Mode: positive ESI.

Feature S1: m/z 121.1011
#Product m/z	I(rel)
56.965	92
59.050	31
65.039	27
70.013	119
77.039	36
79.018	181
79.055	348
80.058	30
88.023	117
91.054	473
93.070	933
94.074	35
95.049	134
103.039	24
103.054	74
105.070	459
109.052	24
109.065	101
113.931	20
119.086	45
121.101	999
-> Ion formula C9H13+; adduct and structure open. Estimated probability 1.00. Elutes at 8.1 min.
Ranked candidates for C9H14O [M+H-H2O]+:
  2-methylocta-3,5,7-trien-2-ol, C=CC=CC=CC(C)(C)O (3%)
  nona-3,5,7-trien-2-ol, CC=CC=CC=CC(C)O (3%)
  2,6-dimethylhept-5-en-3-yn-2-ol, CC(C)=CC#CC(C)(C)O (3%)
  not listed (91%)
Annotated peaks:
  79.055: C6H7+ (C3H6 lost)
  91.054: C7H7+ (C2H6 lost)
  93.070: C7H9+ (C2H4 lost)
  105.070: C8H9+ (CH4 lost)
  121.101: C9H13+ precursor

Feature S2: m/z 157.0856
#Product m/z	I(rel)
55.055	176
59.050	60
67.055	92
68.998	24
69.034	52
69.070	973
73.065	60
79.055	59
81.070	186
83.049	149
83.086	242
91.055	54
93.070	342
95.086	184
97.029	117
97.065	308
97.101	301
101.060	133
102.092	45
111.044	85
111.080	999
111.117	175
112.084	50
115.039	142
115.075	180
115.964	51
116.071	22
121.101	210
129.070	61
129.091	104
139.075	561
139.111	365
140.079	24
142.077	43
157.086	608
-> Ion formula C8H13O3+; adduct and structure open. Estimated probability 0.99. Elutes at 8.1 min.
Annotated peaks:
  55.055: C4H7+ (C4H6O3 lost)
  59.050: C3H7O+ (C5H6O2 lost)
  67.055: C5H7+ (C3H6O3 lost)
  69.034: C4H5O+ (C4H8O2 lost)
  69.070: C5H9+ (C3H4O3 lost)
  73.065: C4H9O+ (C4H4O2 lost)
  79.055: C6H7+ (C2H6O3 lost)
  81.070: C6H9+ (C2H4O3 lost)
  83.049: C5H7O+ (C3H6O2 lost)
  83.086: C6H11+ (C2H2O3 lost)
  91.055: C7H7+ (CH6O3 lost)
  93.070: C7H9+ (CH2O2 + H2O lost)
  95.086: C7H11+ (CH2O3 lost)
  97.029: C5H5O2+ (C3H8O lost)
  97.065: C6H9O+ (C2H4O2 lost)
  101.060: C5H9O2+ (C3H4O lost)
  111.044: C6H7O2+ (C2H6O lost)
  111.080: C7H11O+ (CH2O2 lost)
  115.039: C5H7O3+ (C3H6 lost)
  115.075: C6H11O2+ (C2H2O lost)
  129.091: C7H13O2+ (CO lost)
  139.075: C8H11O2+ (H2O lost)
  157.086: C8H13O3+ precursor

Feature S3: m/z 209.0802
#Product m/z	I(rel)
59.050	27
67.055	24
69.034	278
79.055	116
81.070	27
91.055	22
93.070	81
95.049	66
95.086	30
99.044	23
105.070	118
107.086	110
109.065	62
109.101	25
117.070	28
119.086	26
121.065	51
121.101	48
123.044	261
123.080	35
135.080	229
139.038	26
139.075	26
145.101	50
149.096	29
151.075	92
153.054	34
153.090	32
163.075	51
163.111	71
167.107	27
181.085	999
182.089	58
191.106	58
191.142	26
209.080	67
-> Ion formula C11H13O4+; adduct and structure open. Estimated probability 1.00. Elutes at 8.1 min.
Annotated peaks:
  69.034: C4H5O+ (C7H8O3 lost)
  79.055: C6H7+ (C5H6O4 lost)
  93.070: C7H9+ (C4H4O4 lost)
  95.049: C6H7O+ (C5H6O3 lost)
  105.070: C8H9+ (C3H4O4 lost)
  107.086: C8H11+ (C3H2O4 lost)
  109.065: C7H9O+ (C4H4O3 lost)
  121.065: C8H9O+ (C3H4O3 lost)
  121.101: C9H13+ (C2O4 lost)
  123.044: C7H7O2+ (C4H6O2 lost)
  135.080: C9H11O+ (C2H2O3 lost)
  151.075: C9H11O2+ (C2H2O2 lost)
  163.075: C10H11O2+ (CH2O2 lost)
  181.085: C10H13O3+ (CO lost)
  209.080: C11H13O4+ precursor

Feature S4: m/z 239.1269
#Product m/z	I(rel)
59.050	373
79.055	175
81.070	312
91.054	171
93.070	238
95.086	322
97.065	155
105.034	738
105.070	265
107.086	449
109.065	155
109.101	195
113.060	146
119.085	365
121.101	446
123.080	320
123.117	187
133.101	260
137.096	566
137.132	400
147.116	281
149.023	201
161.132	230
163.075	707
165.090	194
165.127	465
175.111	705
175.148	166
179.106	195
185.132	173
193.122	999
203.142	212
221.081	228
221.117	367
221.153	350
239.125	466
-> Ion formula C13H19O4+; adduct and structure open. Estimated probability 0.98. Elutes at 8.0 min.
Annotated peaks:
  59.050: C3H7O+ (C10H12O3 lost)
  79.055: C6H7+ (C7H12O4 lost)
  81.070: C6H9+ (C7H10O4 lost)
  91.054: C7H7+ (C6H12O4 lost)
  93.070: C7H9+ (C6H10O4 lost)
  95.086: C7H11+ (C6H8O4 lost)
  97.065: C6H9O+ (C7H10O3 lost)
  105.034: C7H5O+ (C6H14O3 lost)
  105.070: C8H9+ (C5H10O4 lost)
  107.086: C8H11+ (C5H8O4 lost)
  109.065: C7H9O+ (C6H10O3 lost)
  109.101: C8H13+ (C5H6O4 lost)
  113.060: C6H9O2+ (C7H10O2 lost)
  119.085: C9H11+ (C4H8O4 lost)
  121.101: C9H13+ (C4H6O4 lost)
  123.080: C8H11O+ (C5H8O3 lost)
  123.117: C9H15+ (C4H4O4 lost)
  133.101: C10H13+ (C3H6O4 lost)
  137.096: C9H13O+ (C4H6O3 lost)
  137.132: C10H17+ (C3H2O4 lost)
  161.132: C12H17+ (CH2O4 lost)
  163.075: C10H11O2+ (C3H8O2 lost)
  165.127: C11H17O+ (C2H2O3 lost)
  175.111: C12H15O+ (CH2O2 + H2O lost)
  179.106: C11H15O2+ (C2H4O2 lost)
  193.122: C12H17O2+ (CH2O2 lost)
  221.117: C13H17O3+ (H2O lost)

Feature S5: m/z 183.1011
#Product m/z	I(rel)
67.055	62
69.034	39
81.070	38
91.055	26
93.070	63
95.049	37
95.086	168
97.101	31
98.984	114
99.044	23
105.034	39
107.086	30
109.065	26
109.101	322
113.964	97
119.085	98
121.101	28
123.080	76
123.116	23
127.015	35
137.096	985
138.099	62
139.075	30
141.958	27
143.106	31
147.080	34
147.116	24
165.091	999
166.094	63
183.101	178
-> Likely formula C10H14O3 ([M+H]+, ion C10H15O3+). Estimated probability 0.93. Elutes at 8.1 min.
Annotated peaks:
  67.055: C5H7+ (C5H8O3 lost)
  93.070: C7H9+ (C3H6O3 lost)
  95.086: C7H11+ (C3H4O3 lost)
  109.101: C8H13+ (C2H2O3 lost)
  119.085: C9H11+ (CH2O2 + H2O lost)
  123.080: C8H11O+ (C2H4O2 lost)
  137.096: C9H13O+ (CH2O2 lost)
  165.091: C10H13O2+ (H2O lost)
  183.101: C10H15O3+ precursor

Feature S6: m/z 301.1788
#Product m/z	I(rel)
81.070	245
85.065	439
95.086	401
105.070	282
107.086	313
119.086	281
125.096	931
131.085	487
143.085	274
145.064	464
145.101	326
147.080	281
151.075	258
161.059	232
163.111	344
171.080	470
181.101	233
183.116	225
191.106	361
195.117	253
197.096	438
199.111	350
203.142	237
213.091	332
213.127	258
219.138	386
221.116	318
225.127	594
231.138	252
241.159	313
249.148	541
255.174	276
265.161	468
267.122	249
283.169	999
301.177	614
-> Unknown. Elutes at 8.1 min.

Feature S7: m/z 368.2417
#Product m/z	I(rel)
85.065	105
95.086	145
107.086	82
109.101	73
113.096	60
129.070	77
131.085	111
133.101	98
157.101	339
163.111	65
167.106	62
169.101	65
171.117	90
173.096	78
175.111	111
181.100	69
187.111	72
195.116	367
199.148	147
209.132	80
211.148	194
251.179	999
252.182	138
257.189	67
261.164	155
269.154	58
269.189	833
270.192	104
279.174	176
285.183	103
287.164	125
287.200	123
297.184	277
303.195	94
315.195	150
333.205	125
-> Likely formula C20H30O5 ([M+NH4]+, ion C20H34NO5+). Estimated probability 0.98. Elutes at 8.2 min.
Annotated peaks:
  85.065: C5H9O+
  95.086: C7H11+
  107.086: C8H11+
  109.101: C8H13+
  113.096: C7H13O+
  129.070: C10H9+
  131.085: C10H11+
  133.101: C10H13+
  157.101: C12H13+
  163.111: C11H15O+
  167.106: C10H15O2+
  169.101: C13H13+ (C7H21NO5 lost)
  171.117: C13H15+ (C7H19NO5 lost)
  173.096: C12H13O+ (C8H21NO4 lost)
  175.111: C12H15O+ (C8H19NO4 lost)
  187.111: C13H15O+ (C7H19NO4 lost)
  195.116: C15H15+ (C5H19NO5 lost)
  199.148: C15H19+ (C5H15NO5 lost)
  251.179: C19H23+ (CH11NO5 lost)
  257.189: C18H25O+ (C2H9NO4 lost)
  269.154: C18H21O2+ (C2H13NO3 lost)
  269.189: C19H25O+ (CH9NO4 lost)
  279.174: C20H23O+ (H11NO4 lost)
  287.164: C18H23O3+ (C2H11NO2 lost)
  287.200: C19H27O2+ (CH7NO3 lost)
  303.195: C19H27O3+ (CH7NO2 lost)
  315.195: C20H27O3+ (2 H2O + NH3 lost)
  333.205: C20H29O4+ (H2O + NH3 lost)

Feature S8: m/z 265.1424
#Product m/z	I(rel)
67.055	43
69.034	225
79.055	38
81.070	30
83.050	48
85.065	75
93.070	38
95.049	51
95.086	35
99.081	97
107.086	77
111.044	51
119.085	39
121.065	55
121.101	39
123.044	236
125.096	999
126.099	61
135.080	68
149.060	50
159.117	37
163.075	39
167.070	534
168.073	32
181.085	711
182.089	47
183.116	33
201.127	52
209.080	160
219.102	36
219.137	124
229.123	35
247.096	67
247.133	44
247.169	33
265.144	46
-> Ion formula C15H21O4+; adduct and structure open. Estimated probability 1.00. Elutes at 8.2 min.
Annotated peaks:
  67.055: C5H7+ (C10H14O4 lost)
  69.034: C4H5O+ (C11H16O3 lost)
  83.050: C5H7O+ (C10H14O3 lost)
  85.065: C5H9O+ (C10H12O3 lost)
  95.049: C6H7O+ (C9H14O3 lost)
  99.081: C6H11O+ (C9H10O3 lost)
  107.086: C8H11+ (C7H10O4 lost)
  111.044: C6H7O2+ (C9H14O2 lost)
  121.065: C8H9O+ (C7H12O3 lost)
  123.044: C7H7O2+ (C8H14O2 lost)
  125.096: C8H13O+ (C7H8O3 lost)
  135.080: C9H11O+ (C6H10O3 lost)
  149.060: C9H9O2+ (C6H12O2 lost)
  167.070: C9H11O3+ (C6H10O lost)
  181.085: C10H13O3+ (C5H8O lost)
  201.127: C14H17O+ (CH2O2 + H2O lost)
  209.080: C11H13O4+ (C4H8 lost)
  219.137: C14H19O2+ (CH2O2 lost)
  247.133: C15H19O3+ (H2O lost)
  265.144: C15H21O4+ precursor

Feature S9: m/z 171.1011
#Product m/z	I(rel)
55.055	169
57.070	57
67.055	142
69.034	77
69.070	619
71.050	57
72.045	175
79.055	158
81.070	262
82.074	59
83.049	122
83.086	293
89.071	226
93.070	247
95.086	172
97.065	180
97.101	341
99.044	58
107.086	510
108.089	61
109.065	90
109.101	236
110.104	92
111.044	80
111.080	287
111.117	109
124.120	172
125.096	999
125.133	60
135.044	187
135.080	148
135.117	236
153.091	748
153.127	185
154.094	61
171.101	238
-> Likely formula C9H14O3 ([M+H]+, ion C9H15O3+). Estimated probability 0.93. Elutes at 8.1 min.
Ranked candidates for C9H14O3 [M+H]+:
  4-hydroxybut-2-enyl 2-methylbut-2-enoate, CC=C(C)C(=O)OCC=CCO (18%)
  [(Z)-hex-2-enyl] 2-oxopropanoate, CCCC=CCOC(=O)C(C)=O (4%)
  not listed (78%)
Annotated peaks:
  55.055: C4H7+ (C5H8O3 lost)
  57.070: C4H9+ (C5H6O3 lost)
  67.055: C5H7+ (C4H8O3 lost)
  69.034: C4H5O+ (C5H10O2 lost)
  69.070: C5H9+ (C4H6O3 lost)
  71.050: C4H7O+ (C5H8O2 lost)
  79.055: C6H7+ (C3H8O3 lost)
  81.070: C6H9+ (C3H6O3 lost)
  83.049: C5H7O+ (C4H8O2 lost)
  83.086: C6H11+ (C3H4O3 lost)
  93.070: C7H9+ (C2H6O3 lost)
  95.086: C7H11+ (C2H4O3 lost)
  97.065: C6H9O+ (C3H6O2 lost)
  97.101: C7H13+ (C2H2O3 lost)
  99.044: C5H7O2+ (C4H8O lost)
  107.086: C8H11+ (CH2O2 + H2O lost)
  109.065: C7H9O+ (C2H6O2 lost)
  109.101: C8H13+ (CH2O3 lost)
  111.044: C6H7O2+ (C3H8O lost)
  111.080: C7H11O+ (C2H4O2 lost)
  125.096: C8H13O+ (CH2O2 lost)
  135.080: C9H11O+ (2 H2O lost)
  153.091: C9H13O2+ (H2O lost)
  171.101: C9H15O3+ precursor

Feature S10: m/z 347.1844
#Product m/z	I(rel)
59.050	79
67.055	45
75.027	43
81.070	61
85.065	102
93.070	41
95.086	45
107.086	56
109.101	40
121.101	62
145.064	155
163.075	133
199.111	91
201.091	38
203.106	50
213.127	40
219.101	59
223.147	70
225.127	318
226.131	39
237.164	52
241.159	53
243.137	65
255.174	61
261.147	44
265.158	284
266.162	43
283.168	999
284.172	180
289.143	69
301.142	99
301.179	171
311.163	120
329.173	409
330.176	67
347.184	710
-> Ion formula C20H27O5+; adduct and structure open. Estimated probability 1.00. Elutes at 8.1 min.
Ranked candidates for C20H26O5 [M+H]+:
  CC(CO)c1ccc2c(c1)C(=O)CC1C(C)(C(=O)O)CCC(O)C21C (11%)
  CC(O)(CO)c1ccc2c(c1)C(=O)CC1C(C)(C(=O)O)CCCC21C (4%)
  not listed (85%)
Annotated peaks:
  59.050: C3H7O+
  67.055: C5H7+
  81.070: C6H9+
  85.065: C5H9O+
  93.070: C7H9+
  95.086: C7H11+
  107.086: C8H11+
  109.101: C8H13+
  121.101: C9H13+
  145.064: C10H9O+
  163.075: C10H11O2+ (C10H16O3 lost)
  199.111: C14H15O+ (C6H12O4 lost)
  219.101: C13H15O3+ (C7H12O2 lost)
  223.147: C17H19+ (C3H8O5 lost)
  225.127: C16H17O+ (C4H10O4 lost)
  237.164: C18H21+ (C2H6O5 lost)
  241.159: C17H21O+ (C3H6O4 lost)
  243.137: C16H19O2+ (C4H8O3 lost)
  255.174: C18H23O+ (C2H4O4 lost)
  261.147: C16H21O3+ (C4H6O2 lost)
  265.158: C19H21O+ (CH6O4 lost)
  283.168: C19H23O2+ (CH2O2 + H2O lost)
  289.143: C17H21O4+ (C3H6O lost)
  301.142: C18H21O4+ (C2H6O lost)
  301.179: C19H25O3+ (CH2O2 lost)
  311.163: C20H23O3+ (2 H2O lost)
  347.184: C20H27O5+ precursor

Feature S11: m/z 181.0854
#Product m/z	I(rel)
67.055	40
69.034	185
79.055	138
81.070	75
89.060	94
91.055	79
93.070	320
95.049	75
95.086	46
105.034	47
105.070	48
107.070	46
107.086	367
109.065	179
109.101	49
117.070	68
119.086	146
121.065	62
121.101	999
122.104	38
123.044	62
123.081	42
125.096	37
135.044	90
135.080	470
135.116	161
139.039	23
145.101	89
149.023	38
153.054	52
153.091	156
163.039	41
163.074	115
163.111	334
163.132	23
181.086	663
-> Ion formula C10H13O3+; adduct and structure open. Estimated probability 1.00. Elutes at 8.1 min.
Annotated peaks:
  69.034: C4H5O+ (C6H8O2 lost)
  79.055: C6H7+ (C4H6O3 lost)
  81.070: C6H9+ (C4H4O3 lost)
  89.060: C4H9O2+ (C6H4O lost)
  91.055: C7H7+ (C3H6O3 lost)
  93.070: C7H9+ (C3H4O3 lost)
  95.049: C6H7O+ (C4H6O2 lost)
  95.086: C7H11+ (C3H2O3 lost)
  105.034: C7H5O+ (C3H8O2 lost)
  105.070: C8H9+ (C2H4O3 lost)
  107.086: C8H11+ (C2H2O3 lost)
  109.065: C7H9O+ (C3H4O2 lost)
  109.101: C8H13+ (C2O3 lost)
  117.070: C9H9+ (CH2O2 + H2O lost)
  119.086: C9H11+ (CH2O3 lost)
  121.065: C8H9O+ (C2H4O2 lost)
  123.044: C7H7O2+ (C3H6O lost)
  123.081: C8H11O+ (C2H2O2 lost)
  135.044: C8H7O2+ (C2H6O lost)
  135.080: C9H11O+ (CH2O2 lost)
  153.054: C8H9O3+ (C2H4 lost)
  153.091: C9H13O2+ (CO lost)
  163.074: C10H11O2+ (H2O lost)
  181.086: C10H13O3+ precursor

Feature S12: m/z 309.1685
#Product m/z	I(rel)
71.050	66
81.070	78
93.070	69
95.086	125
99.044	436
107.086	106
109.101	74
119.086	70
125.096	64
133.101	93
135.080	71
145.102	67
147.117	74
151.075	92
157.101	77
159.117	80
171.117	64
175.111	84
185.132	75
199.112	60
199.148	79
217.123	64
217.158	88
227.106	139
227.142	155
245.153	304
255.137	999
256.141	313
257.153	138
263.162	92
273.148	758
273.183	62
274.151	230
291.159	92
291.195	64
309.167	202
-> Ion formula C17H25O5+; adduct and structure open. Estimated probability 1.00. Elutes at 8.2 min.
Annotated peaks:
  71.050: C4H7O+
  81.070: C6H9+
  93.070: C7H9+
  95.086: C7H11+
  99.044: C5H7O2+
  107.086: C8H11+
  109.101: C8H13+
  119.086: C9H11+ (C8H14O5 lost)
  125.096: C8H13O+ (C9H12O4 lost)
  133.101: C10H13+ (C7H12O5 lost)
  135.080: C9H11O+ (C8H14O4 lost)
  145.102: C11H13+ (C6H12O5 lost)
  147.117: C11H15+ (C6H10O5 lost)
  151.075: C9H11O2+ (C8H14O3 lost)
  157.101: C12H13+ (C5H12O5 lost)
  159.117: C12H15+ (C5H10O5 lost)
  171.117: C13H15+ (C4H10O5 lost)
  175.111: C12H15O+ (C5H10O4 lost)
  185.132: C14H17+ (C3H8O5 lost)
  199.112: C14H15O+ (C3H10O4 lost)
  199.148: C15H19+ (C2H6O5 lost)
  217.123: C14H17O2+ (C3H8O3 lost)
  217.158: C15H21O+ (C2H4O4 lost)
  227.106: C15H15O2+ (C2H10O3 lost)
  245.153: C16H21O2+ (CH2O2 + H2O lost)
  255.137: C17H19O2+ (3 H2O lost)
  273.148: C17H21O3+ (2 H2O lost)
  291.159: C17H23O4+ (H2O lost)
  309.167: C17H25O5+ precursor

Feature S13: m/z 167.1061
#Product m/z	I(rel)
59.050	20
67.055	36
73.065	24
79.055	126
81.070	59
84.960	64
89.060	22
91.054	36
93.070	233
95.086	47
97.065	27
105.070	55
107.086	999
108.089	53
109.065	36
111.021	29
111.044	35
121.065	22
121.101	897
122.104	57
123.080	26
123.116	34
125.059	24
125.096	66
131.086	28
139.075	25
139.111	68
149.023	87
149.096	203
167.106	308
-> Ion formula C10H15O2+; adduct and structure open. Estimated probability 1.00. Elutes at 8.1 min.
Annotated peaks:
  79.055: C6H7+ (C4H8O2 lost)
  81.070: C6H9+ (C4H6O2 lost)
  93.070: C7H9+ (C3H6O2 lost)
  95.086: C7H11+ (C3H4O2 lost)
  105.070: C8H9+ (C2H6O2 lost)
  107.086: C8H11+ (C2H4O2 lost)
  121.101: C9H13+ (CH2O2 lost)
  125.096: C8H13O+ (C2H2O lost)
  139.111: C9H15O+ (CO lost)
  149.096: C10H13O+ (H2O lost)
  167.106: C10H15O2+ precursor

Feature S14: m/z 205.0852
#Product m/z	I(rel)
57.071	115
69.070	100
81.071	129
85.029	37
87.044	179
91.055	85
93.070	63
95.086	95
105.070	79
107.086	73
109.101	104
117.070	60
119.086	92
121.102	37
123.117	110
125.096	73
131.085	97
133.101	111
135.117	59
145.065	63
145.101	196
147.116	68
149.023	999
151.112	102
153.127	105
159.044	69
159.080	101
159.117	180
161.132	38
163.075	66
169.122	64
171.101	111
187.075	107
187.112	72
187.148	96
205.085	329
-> Ion formula C12H13O3+; adduct and structure open. Estimated probability 1.00. Elutes at 8.2 min.
Annotated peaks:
  57.071: C4H9+ (C8H4O3 lost)
  69.070: C5H9+ (C7H4O3 lost)
  81.071: C6H9+ (C6H4O3 lost)
  87.044: C4H7O2+ (C8H6O lost)
  91.055: C7H7+ (C5H6O3 lost)
  93.070: C7H9+ (C5H4O3 lost)
  105.070: C8H9+ (C4H4O3 lost)
  107.086: C8H11+ (C4H2O3 lost)
  117.070: C9H9+ (C3H4O3 lost)
  119.086: C9H11+ (C3H2O3 lost)
  131.085: C10H11+ (C2H2O3 lost)
  133.101: C10H13+ (C2O3 lost)
  145.065: C10H9O+ (C2H4O2 lost)
  149.023: C8H5O3+ (C4H8 lost)
  159.044: C10H7O2+ (C2H6O lost)
  159.080: C11H11O+ (CH2O2 lost)
  163.075: C10H11O2+ (C2H2O lost)
  187.075: C12H11O2+ (H2O lost)
  205.085: C12H13O3+ precursor

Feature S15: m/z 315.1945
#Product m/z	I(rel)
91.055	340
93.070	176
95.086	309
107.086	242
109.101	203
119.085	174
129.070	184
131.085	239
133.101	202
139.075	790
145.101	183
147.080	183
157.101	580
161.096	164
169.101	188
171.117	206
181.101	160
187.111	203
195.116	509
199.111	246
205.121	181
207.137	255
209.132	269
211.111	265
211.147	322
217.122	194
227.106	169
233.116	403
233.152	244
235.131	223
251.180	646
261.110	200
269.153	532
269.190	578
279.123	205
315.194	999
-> Ion formula C20H27O3+; adduct and structure open. Estimated probability 1.00. Elutes at 8.2 min.
Annotated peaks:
  91.055: C7H7+
  93.070: C7H9+
  95.086: C7H11+
  107.086: C8H11+
  109.101: C8H13+
  119.085: C9H11+ (C11H16O3 lost)
  129.070: C10H9+ (C10H18O3 lost)
  131.085: C10H11+ (C10H16O3 lost)
  133.101: C10H13+ (C10H14O3 lost)
  139.075: C8H11O2+ (C12H16O lost)
  145.101: C11H13+ (C9H14O3 lost)
  147.080: C10H11O+ (C10H16O2 lost)
  157.101: C12H13+ (C8H14O3 lost)
  161.096: C11H13O+ (C9H14O2 lost)
  169.101: C13H13+ (C7H14O3 lost)
  171.117: C13H15+ (C7H12O3 lost)
  181.101: C14H13+ (C6H14O3 lost)
  187.111: C13H15O+ (C7H12O2 lost)
  195.116: C15H15+ (C5H12O3 lost)
  199.111: C14H15O+ (C6H12O2 lost)
  209.132: C16H17+ (C4H10O3 lost)
  211.111: C15H15O+ (C5H12O2 lost)
  211.147: C16H19+ (C4H8O3 lost)
  217.122: C14H17O2+ (C6H10O lost)
  227.106: C15H15O2+ (C5H12O lost)
  251.180: C19H23+ (CH2O2 + H2O lost)
  269.153: C18H21O2+ (C2H6O lost)
  269.190: C19H25O+ (CH2O2 lost)
  315.194: C20H27O3+ precursor

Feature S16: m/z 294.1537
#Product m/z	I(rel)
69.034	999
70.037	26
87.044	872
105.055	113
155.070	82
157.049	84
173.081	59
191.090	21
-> Ion formula C12H24NO7+; adduct and structure open. Estimated probability 0.99. Elutes at 8.1 min.
Annotated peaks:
  69.034: C4H5O+
  87.044: C4H7O2+
  105.055: C4H9O3+ (C8H15NO4 lost)
  155.070: C8H11O3+ (C4H13NO4 lost)
  157.049: C7H9O4+ (C5H15NO3 lost)
  173.081: C8H13O4+ (C4H11NO3 lost)

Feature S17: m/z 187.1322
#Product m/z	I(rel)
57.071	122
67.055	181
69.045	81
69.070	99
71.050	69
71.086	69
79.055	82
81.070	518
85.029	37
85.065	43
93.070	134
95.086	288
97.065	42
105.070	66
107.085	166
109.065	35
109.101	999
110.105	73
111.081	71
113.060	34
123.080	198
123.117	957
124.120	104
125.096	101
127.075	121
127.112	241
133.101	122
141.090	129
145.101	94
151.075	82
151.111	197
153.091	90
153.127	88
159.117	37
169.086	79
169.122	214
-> Ion formula C10H19O3+; adduct and structure open. Estimated probability 1.00. Elutes at 8.0 min.
Annotated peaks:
  57.071: C4H9+ (C6H10O3 lost)
  67.055: C5H7+ (C5H12O3 lost)
  69.070: C5H9+ (C5H10O3 lost)
  71.050: C4H7O+ (C6H12O2 lost)
  71.086: C5H11+ (C5H8O3 lost)
  79.055: C6H7+ (C4H12O3 lost)
  81.070: C6H9+ (C4H10O3 lost)
  85.065: C5H9O+ (C5H10O2 lost)
  93.070: C7H9+ (C3H10O3 lost)
  95.086: C7H11+ (C3H8O3 lost)
  97.065: C6H9O+ (C4H10O2 lost)
  105.070: C8H9+ (C2H10O3 lost)
  107.085: C8H11+ (C2H8O3 lost)
  109.101: C8H13+ (C2H6O3 lost)
  111.081: C7H11O+ (C3H8O2 lost)
  123.080: C8H11O+ (C2H8O2 lost)
  123.117: C9H15+ (CH2O2 + H2O lost)
  125.096: C8H13O+ (C2H6O2 lost)
  127.075: C7H11O2+ (C3H8O lost)
  127.112: C8H15O+ (C2H4O2 lost)
  133.101: C10H13+ (3 H2O lost)
  141.090: C8H13O2+ (C2H6O lost)
  151.111: C10H15O+ (2 H2O lost)
  153.091: C9H13O2+ (CH6O lost)
  169.122: C10H17O2+ (H2O lost)

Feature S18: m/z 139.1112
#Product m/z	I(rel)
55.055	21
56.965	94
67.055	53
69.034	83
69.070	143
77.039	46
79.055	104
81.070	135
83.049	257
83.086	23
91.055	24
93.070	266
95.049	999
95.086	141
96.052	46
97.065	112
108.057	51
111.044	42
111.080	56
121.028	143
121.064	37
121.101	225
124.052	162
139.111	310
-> Ion formula C9H15O+; adduct and structure open. Estimated probability 1.00. Elutes at 8.2 min.
Annotated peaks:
  67.055: C5H7+ (C4H8O lost)
  69.034: C4H5O+ (C5H10 lost)
  69.070: C5H9+ (C4H6O lost)
  77.039: C6H5+ (C3H10O lost)
  79.055: C6H7+ (C3H8O lost)
  81.070: C6H9+ (C3H6O lost)
  83.049: C5H7O+ (C4H8 lost)
  93.070: C7H9+ (C2H6O lost)
  95.049: C6H7O+ (C3H8 lost)
  95.086: C7H11+ (C2H4O lost)
  97.065: C6H9O+ (C3H6 lost)
  111.080: C7H11O+ (C2H4 lost)
  121.101: C9H13+ (H2O lost)
  139.111: C9H15O+ precursor

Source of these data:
The study covers: Bacteria, Fungi
MS platform: Q Exactive Plus
Preparation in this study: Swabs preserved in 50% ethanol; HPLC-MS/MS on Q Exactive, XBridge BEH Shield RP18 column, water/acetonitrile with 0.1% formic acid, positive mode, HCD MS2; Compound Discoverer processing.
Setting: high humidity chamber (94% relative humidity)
Material: building material coupon swab
Dataset: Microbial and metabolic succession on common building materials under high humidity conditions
